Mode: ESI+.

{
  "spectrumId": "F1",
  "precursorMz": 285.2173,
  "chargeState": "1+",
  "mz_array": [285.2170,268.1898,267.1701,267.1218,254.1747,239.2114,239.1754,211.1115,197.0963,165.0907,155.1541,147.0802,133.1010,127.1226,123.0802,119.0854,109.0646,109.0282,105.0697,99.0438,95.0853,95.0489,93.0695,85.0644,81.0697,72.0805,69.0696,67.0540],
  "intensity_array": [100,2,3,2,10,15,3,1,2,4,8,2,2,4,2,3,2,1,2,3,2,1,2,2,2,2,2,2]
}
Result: The ion is C15H29N2O3+. Elutes at 4.1 min.

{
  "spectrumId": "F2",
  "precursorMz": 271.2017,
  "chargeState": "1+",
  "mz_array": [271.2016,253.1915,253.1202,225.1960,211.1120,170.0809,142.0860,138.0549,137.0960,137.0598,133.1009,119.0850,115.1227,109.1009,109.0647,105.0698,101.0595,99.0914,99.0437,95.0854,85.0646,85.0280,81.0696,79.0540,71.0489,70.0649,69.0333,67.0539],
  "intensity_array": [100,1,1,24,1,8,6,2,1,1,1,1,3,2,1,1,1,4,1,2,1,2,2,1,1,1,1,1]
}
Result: Ion C14H27N2O3+, likely [M+H]+ of C14H26N2O3; structure open. Elutes at 4.1 min.

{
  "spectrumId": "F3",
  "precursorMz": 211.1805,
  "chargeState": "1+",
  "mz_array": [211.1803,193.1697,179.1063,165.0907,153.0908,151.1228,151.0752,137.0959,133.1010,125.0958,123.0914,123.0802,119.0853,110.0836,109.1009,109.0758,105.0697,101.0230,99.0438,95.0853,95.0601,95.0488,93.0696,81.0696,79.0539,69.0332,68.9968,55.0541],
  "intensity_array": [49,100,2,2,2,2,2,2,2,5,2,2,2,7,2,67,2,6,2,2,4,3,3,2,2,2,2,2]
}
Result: Ion C12H23N2O+, likely [M+H]+ of C12H22N2O; structure open. Elutes at 4.1 min.

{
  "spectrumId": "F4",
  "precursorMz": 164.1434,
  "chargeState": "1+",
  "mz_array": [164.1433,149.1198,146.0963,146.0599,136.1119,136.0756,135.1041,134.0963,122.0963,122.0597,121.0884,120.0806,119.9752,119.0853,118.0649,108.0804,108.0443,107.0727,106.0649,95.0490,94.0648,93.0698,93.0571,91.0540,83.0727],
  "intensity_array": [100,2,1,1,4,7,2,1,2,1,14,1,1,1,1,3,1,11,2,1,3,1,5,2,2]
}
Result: Ion C11H18N+, likely [M+H]+ of C11H17N; structure open. Likely class: Pyridines and derivatives. Elutes at 4.1 min.
Structure candidates for C11H17N [M+H]+, most likely first: 0.45 2-butyl-5-ethylpyridine, CCCCc1ccc(CC)cn1; 0.04 CCCCc1cncc(CC)c1 (in silico); 0.51 other

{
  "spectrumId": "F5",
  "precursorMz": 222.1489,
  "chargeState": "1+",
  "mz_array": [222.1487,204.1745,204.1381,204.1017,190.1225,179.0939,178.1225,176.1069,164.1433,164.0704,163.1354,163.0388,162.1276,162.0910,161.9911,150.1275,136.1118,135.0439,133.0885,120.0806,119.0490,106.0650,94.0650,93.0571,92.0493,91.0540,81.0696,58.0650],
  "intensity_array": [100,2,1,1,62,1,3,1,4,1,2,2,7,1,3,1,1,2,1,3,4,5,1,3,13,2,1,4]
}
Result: Main product ions: 190.1225 C12H16NO+, 162.1276 C11H16N+, 106.0650 C7H8N+, 92.0493 C6H6N+. The ion is C13H20NO2+. Elutes at 4.1 min.

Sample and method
Mass spectrometer: Orbitrap Fusion Lumos
Method: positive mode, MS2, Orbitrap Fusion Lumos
Material: algal extract
Data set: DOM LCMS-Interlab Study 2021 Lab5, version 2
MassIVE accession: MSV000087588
